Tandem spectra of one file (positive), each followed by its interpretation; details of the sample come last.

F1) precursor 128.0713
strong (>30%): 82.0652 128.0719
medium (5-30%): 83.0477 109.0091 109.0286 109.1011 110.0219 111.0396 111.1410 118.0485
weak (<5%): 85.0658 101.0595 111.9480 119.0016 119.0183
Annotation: Composition C6H10NO2+; not identified further. Confidence 0.93. Observed at 0.8 min.
Peak assignments: 128.0719 C6H10NO2+ (precursor) | 101.0595 C5H9O2+ | 85.0658 C5H9O+ | 82.0652 C5H8N+
Possible structures for C6H9NO2 [M+H]+ (probability): 4-Methylene-proline, C=C1CNC(C(=O)O)C1: 0.04 | 2,3,4,5-tetrahydropyridine-2-carboxylic acid, O=C(O)C1CCCC=N1: 0.04 | 3-azabicyclo[3.1.0]hexane-2-carboxylic acid, O=C(O)C1NCC2CC21: 0.04 | other: 0.88

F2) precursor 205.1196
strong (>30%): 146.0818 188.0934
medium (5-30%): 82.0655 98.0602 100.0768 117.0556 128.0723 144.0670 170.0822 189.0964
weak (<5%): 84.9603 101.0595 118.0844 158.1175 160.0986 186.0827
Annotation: Likely formula C8H13NO4 ([M+NH4]+, ion C8H17N2O4+). Confidence 0.94. Observed at 0.8 min.
Peak assignments: 188.0934 C8H14NO4+ | 170.0822 C8H12NO3+ | 146.0818 C6H12NO3+ | 144.0670 C6H10NO3+ | 117.0556 C5H9O3+ | 101.0595 C5H9O2+ | 100.0768 C5H10NO+ | 98.0602 C5H8NO+ | 82.0655 C5H8N+

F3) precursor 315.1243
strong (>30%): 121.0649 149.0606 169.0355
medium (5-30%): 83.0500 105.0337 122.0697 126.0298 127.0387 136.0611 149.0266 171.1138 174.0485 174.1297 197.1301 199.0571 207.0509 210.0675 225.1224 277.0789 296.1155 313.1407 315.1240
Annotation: Composition C18H19O5+; not identified further. Confidence 0.91. Observed at 0.9 min.
Peak assignments: 315.1240 C18H19O5+ (precursor) | 210.0675 C14H10O2+• | 149.0606 C9H9O2+ | 127.0387 C6H7O3+ | 121.0649 C8H9O+ | 105.0337 C7H5O+ | 83.0500 C5H7O+

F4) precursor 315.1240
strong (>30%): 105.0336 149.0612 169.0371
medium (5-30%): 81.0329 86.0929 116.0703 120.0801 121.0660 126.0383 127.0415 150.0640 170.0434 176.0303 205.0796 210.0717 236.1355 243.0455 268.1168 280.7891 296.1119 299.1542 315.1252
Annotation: Composition C18H19O5+; not identified further. Confidence 0.91. Observed at 0.9 min.
Peak assignments: 315.1252 C18H19O5+ (precursor) | 149.0612 C9H9O2+ | 121.0660 C8H9O+ | 105.0336 C7H5O+ | 81.0329 C5H5O+
Possible structures for C18H18O5 [M+H]+ (probability): Diethylene glycol dibenzoate, O=C(OCCOCCOC(=O)c1ccccc1)c1ccccc1: 0.20 | other: 0.80

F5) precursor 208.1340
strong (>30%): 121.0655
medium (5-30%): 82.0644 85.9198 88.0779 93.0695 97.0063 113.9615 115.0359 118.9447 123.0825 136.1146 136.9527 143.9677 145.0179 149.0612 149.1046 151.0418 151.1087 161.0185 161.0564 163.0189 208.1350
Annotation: Composition C12H18NO2+; not identified further. Confidence 0.94. Observed at 1.0 min.
Peak assignments: 208.1350 C12H18NO2+ (precursor) | 149.0612 C9H9O2+ | 121.0655 C8H9O+ | 93.0695 C7H9+ | 82.0644 C5H8N+

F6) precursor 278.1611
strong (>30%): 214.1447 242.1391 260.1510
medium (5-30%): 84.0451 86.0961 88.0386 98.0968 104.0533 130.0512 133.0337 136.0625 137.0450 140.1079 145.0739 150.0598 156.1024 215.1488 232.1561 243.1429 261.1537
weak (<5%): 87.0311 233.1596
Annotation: Likely formula C12H23NO6 ([M+H]+, ion C12H24NO6+). Confidence 0.96. Observed at 1.1 min.
Peak assignments: 260.1510 C12H22NO5+ | 242.1391 C12H20NO4+ | 232.1561 C11H22NO4+ | 214.1447 C11H20NO3+ | 156.1024 C8H14NO2+ | 140.1079 C8H14NO+ | 137.0450 C4H9O5+ | 130.0512 C5H8NO3+ | 98.0968 C6H12N+ | 86.0961 C5H12N+ | 84.0451 C4H6NO+

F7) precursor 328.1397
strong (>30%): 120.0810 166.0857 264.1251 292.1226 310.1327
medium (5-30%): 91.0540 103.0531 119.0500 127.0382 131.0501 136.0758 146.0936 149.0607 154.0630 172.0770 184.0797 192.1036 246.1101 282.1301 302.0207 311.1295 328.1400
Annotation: Likely formula C15H21NO7 ([M+H]+, ion C15H22NO7+). Likely class: Carboxylic acids and derivatives. Confidence 0.92. Observed at 1.1 min.
Peak assignments: 328.1400 C15H22NO7+ (precursor) | 264.1251 C14H18NO4+ | 192.1036 C11H14NO2+ | 172.0770 C11H10NO+ | 149.0607 C9H9O2+ | 136.0758 C8H10NO+ | 131.0501 C9H7O+ | 120.0810 C8H10N+ | 119.0500 C8H7O+ | 91.0540 C7H7+

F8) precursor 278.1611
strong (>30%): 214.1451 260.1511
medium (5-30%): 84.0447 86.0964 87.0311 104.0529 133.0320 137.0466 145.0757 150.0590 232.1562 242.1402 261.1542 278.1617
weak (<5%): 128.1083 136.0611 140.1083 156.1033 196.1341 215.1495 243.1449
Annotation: Likely formula C12H23NO6 ([M+H]+, ion C12H24NO6+). Confidence 0.96. Observed at 1.1 min.
Peak assignments: 278.1617 C12H24NO6+ (precursor) | 260.1511 C12H22NO5+ | 242.1402 C12H20NO4+ | 232.1562 C11H22NO4+ | 214.1451 C11H20NO3+ | 196.1341 C11H18NO2+ | 156.1033 C8H14NO2+ | 128.1083 C7H14NO+ | 86.0964 C5H12N+ | 84.0447 C4H6NO+

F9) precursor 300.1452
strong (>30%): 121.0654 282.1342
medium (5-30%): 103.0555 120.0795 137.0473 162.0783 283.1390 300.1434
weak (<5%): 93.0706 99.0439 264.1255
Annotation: Likely formula C14H21NO6 ([M+H]+, ion C14H22NO6+). Confidence 0.96. Observed at 1.1 min.
Peak assignments: 300.1434 C14H22NO6+ (precursor) | 282.1342 C14H20NO5+ | 121.0654 C8H9O+ | 103.0555 C8H7+
Possible structures for C14H21NO6 [M+H]+ (probability): Oc1ccc(CCNCC2(O)OCC(O)C(O)C2O)cc1 (in silico): 0.06 | OCC1OC(O)(CNCCc2ccc(O)cc2)C(O)C1O (in silico): 0.05 | other: 0.89

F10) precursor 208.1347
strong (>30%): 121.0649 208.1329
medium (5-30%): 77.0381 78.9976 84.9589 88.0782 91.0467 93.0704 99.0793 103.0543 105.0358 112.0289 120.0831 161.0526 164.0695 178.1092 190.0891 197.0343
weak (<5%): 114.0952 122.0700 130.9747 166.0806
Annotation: Composition C12H18NO2+; not identified further. Confidence 0.98. Observed at 1.2 min.
Peak assignments: 208.1329 C12H18NO2+ (precursor) | 121.0649 C8H9O+ | 103.0543 C8H7+ | 93.0704 C7H9+ | 77.0381 C6H5+

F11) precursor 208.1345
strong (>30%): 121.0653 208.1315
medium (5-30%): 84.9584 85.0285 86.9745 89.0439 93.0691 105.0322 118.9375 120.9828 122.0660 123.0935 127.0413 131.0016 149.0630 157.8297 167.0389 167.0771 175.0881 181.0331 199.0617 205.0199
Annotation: Composition C12H18NO2+; not identified further. Confidence 0.98. Observed at 1.2 min.
Peak assignments: 208.1315 C12H18NO2+ (precursor) | 121.0653 C8H9O+ | 85.0285 C4H5O2+

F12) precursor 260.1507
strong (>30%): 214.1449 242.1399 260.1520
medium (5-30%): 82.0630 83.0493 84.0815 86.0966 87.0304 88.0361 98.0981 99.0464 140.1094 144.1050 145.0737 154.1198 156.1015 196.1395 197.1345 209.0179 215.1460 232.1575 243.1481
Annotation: Composition C12H22NO5+; not identified further. Confidence 1.00. Observed at 1.4 min.
Peak assignments: 260.1520 C12H22NO5+ (precursor) | 242.1399 C12H20NO4+ | 214.1449 C11H20NO3+ | 156.1015 C8H14NO2+ | 86.0966 C5H12N+ | 84.0815 C5H10N+ | 83.0493 C5H7O+

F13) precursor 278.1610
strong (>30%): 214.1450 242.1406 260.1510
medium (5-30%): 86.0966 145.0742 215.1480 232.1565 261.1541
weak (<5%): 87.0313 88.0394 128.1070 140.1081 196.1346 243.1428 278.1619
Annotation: Likely formula C12H23NO6 ([M+H]+, ion C12H24NO6+). Confidence 0.99. Observed at 1.4 min.
Peak assignments: 278.1619 C12H24NO6+ (precursor) | 260.1510 C12H22NO5+ | 242.1406 C12H20NO4+ | 232.1565 C11H22NO4+ | 214.1450 C11H20NO3+ | 196.1346 C11H18NO2+ | 86.0966 C5H12N+

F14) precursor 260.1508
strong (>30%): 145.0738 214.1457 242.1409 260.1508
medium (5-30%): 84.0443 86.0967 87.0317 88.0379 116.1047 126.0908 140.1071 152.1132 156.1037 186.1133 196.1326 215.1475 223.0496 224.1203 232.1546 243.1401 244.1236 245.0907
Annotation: Composition C12H22NO5+; not identified further. Likely class: Carboxylic acids and derivatives. Confidence 1.00. Possibly an in-source product of F13. Observed at 1.4 min.
Peak assignments: 260.1508 C12H22NO5+ (precursor) | 242.1409 C12H20NO4+ | 232.1546 C11H22NO4+ | 214.1457 C11H20NO3+ | 186.1133 C9H16NO3+ | 140.1071 C8H14NO+ | 86.0967 C5H12N+ | 84.0443 C4H6NO+

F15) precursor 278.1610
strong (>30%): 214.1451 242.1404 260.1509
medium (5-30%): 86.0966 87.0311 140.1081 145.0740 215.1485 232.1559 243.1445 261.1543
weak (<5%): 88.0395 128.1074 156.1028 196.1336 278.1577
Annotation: Likely formula C12H23NO6 ([M+H]+, ion C12H24NO6+). Confidence 0.99. Observed at 1.4 min.
Peak assignments: 278.1577 C12H24NO6+ (precursor) | 260.1509 C12H22NO5+ | 242.1404 C12H20NO4+ | 232.1559 C11H22NO4+ | 214.1451 C11H20NO3+ | 140.1081 C8H14NO+ | 128.1074 C7H14NO+ | 86.0966 C5H12N+

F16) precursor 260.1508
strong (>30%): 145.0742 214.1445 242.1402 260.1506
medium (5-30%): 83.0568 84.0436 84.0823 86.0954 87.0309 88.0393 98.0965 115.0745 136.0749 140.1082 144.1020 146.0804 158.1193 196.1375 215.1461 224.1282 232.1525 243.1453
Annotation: Composition C12H22NO5+; not identified further. Likely class: Carboxylic acids and derivatives. Confidence 1.00. Observed at 1.4 min.
Peak assignments: 260.1506 C12H22NO5+ (precursor) | 242.1402 C12H20NO4+ | 224.1282 C12H18NO3+ | 214.1445 C11H20NO3+ | 144.1020 C7H14NO2+ | 140.1082 C8H14NO+ | 98.0965 C6H12N+ | 88.0393 C3H6NO2+

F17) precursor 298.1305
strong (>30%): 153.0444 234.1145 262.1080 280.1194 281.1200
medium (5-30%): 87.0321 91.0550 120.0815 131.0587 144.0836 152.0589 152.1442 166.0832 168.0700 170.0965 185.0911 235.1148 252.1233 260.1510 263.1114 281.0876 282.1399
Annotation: Likely formula C14H19NO6 ([M+H]+, ion C14H20NO6+). Likely class: Carboxylic acids and derivatives. Confidence 0.93. Observed at 1.5 min.
Peak assignments: 280.1194 C14H18NO5+ | 262.1080 C14H16NO4+ | 252.1233 C13H18NO4+ | 234.1145 C13H16NO3+ | 170.0965 C12H12N+ | 152.1442 C10H18N+ | 120.0815 C8H10N+ | 91.0550 C7H7+
Possible structures for C14H19NO6 [M+H]+ (probability): O=C(O)C(Cc1ccccc1)NCC1(O)OCC(O)C1O: 0.22 | O=C(O)C(Cc1ccccc1)NCC(=O)C(O)C(O)CO: 0.10 | other: 0.68

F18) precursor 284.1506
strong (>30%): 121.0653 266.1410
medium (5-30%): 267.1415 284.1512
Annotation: Likely formula C14H21NO5 ([M+H]+, ion C14H22NO5+). Confidence 0.91. Observed at 1.6 min.
Peak assignments: 284.1512 C14H22NO5+ (precursor) | 266.1410 C14H20NO4+ | 121.0653 C8H9O+

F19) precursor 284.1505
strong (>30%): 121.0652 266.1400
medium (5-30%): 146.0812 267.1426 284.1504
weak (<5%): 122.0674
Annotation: Likely formula C14H21NO5 ([M+H]+, ion C14H22NO5+). Confidence 0.91. Observed at 1.6 min.
Peak assignments: 284.1504 C14H22NO5+ (precursor) | 266.1400 C14H20NO4+ | 146.0812 C6H12NO3+ | 121.0652 C8H9O+

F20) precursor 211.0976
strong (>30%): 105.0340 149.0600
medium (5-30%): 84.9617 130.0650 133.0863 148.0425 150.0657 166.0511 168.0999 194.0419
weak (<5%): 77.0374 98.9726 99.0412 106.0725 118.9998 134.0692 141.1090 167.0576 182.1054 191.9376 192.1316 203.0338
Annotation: Likely formula C11H14O4 ([M+H]+, ion C11H15O4+). Confidence 0.95. Observed at 1.7 min.
Peak assignments: 149.0600 C9H9O2+ | 105.0340 C7H5O+
Possible structures for C11H14O4 [M+H]+ (probability): 2-(2-Hydroxyethoxy)ethyl benzoate, O=C(OCCOCCO)c1ccccc1: 0.38 | 2-(methoxymethoxy)ethyl benzoate, COCOCCOC(=O)c1ccccc1: 0.14 | other: 0.48

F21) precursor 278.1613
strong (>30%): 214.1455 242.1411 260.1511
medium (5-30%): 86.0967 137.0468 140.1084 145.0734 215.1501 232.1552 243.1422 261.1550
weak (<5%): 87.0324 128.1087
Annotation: Likely formula C12H23NO6 ([M+H]+, ion C12H24NO6+). Confidence 0.99. Observed at 1.9 min.
Peak assignments: 260.1511 C12H22NO5+ | 242.1411 C12H20NO4+ | 232.1552 C11H22NO4+ | 214.1455 C11H20NO3+ | 140.1084 C8H14NO+ | 86.0967 C5H12N+

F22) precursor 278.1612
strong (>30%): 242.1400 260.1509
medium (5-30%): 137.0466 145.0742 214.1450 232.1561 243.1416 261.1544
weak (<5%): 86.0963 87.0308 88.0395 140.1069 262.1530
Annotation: Likely formula C12H23NO6 ([M+H]+, ion C12H24NO6+). Confidence 0.99. Observed at 1.9 min.
Peak assignments: 260.1509 C12H22NO5+ | 242.1400 C12H20NO4+ | 232.1561 C11H22NO4+ | 214.1450 C11H20NO3+ | 140.1069 C8H14NO+ | 88.0395 C3H6NO2+ | 86.0963 C5H12N+

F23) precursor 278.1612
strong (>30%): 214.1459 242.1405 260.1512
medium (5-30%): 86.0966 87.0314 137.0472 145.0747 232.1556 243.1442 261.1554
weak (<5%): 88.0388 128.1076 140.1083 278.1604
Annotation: Likely formula C12H23NO6 ([M+H]+, ion C12H24NO6+). Confidence 0.99. Observed at 2.0 min.
Peak assignments: 278.1604 C12H24NO6+ (precursor) | 260.1512 C12H22NO5+ | 242.1405 C12H20NO4+ | 232.1556 C11H22NO4+ | 214.1459 C11H20NO3+ | 140.1083 C8H14NO+ | 86.0966 C5H12N+

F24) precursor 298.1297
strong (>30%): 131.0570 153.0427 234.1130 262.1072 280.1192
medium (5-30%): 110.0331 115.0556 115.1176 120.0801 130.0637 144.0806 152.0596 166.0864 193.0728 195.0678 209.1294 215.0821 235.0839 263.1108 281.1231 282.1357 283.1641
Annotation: Composition C14H20NO6+; not identified further. Confidence 0.91. Observed at 2.0 min.
Peak assignments: 280.1192 C14H18NO5+ | 262.1072 C14H16NO4+ | 235.0839 C12H13NO4+• | 234.1130 C13H16NO3+ | 195.0678 C13H9NO+• | 193.0728 C10H11NO3+• | 166.0864 C9H12NO2+ | 153.0427 C7H7NO3+• | 144.0806 C10H10N+ | 115.0556 C9H7+

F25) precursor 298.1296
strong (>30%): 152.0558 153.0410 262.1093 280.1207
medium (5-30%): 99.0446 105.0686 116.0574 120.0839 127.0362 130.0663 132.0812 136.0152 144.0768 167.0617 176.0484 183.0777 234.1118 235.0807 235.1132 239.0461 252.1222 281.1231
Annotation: Composition C14H20NO6+; not identified further. Confidence 0.95. Observed at 2.1 min.
Peak assignments: 280.1207 C14H18NO5+ | 262.1093 C14H16NO4+ | 152.0558 C4H10NO5+ | 136.0152 C7H4O3+• | 132.0812 C9H10N+ | 130.0663 C9H8N+ | 99.0446 C5H7O2+

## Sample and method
Organism or sample type: Homo sapiens
Mass spectrometer: maXis
Preparation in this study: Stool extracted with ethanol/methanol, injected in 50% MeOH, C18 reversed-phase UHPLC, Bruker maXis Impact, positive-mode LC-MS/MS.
Run details: recent antibiotic use: <6 months; material: stool; clinical group: rotavirus vaccine non-responder; extract: ethanol extraction
Project: CMI - UVA Fecal Metabolomics 10.11.2018
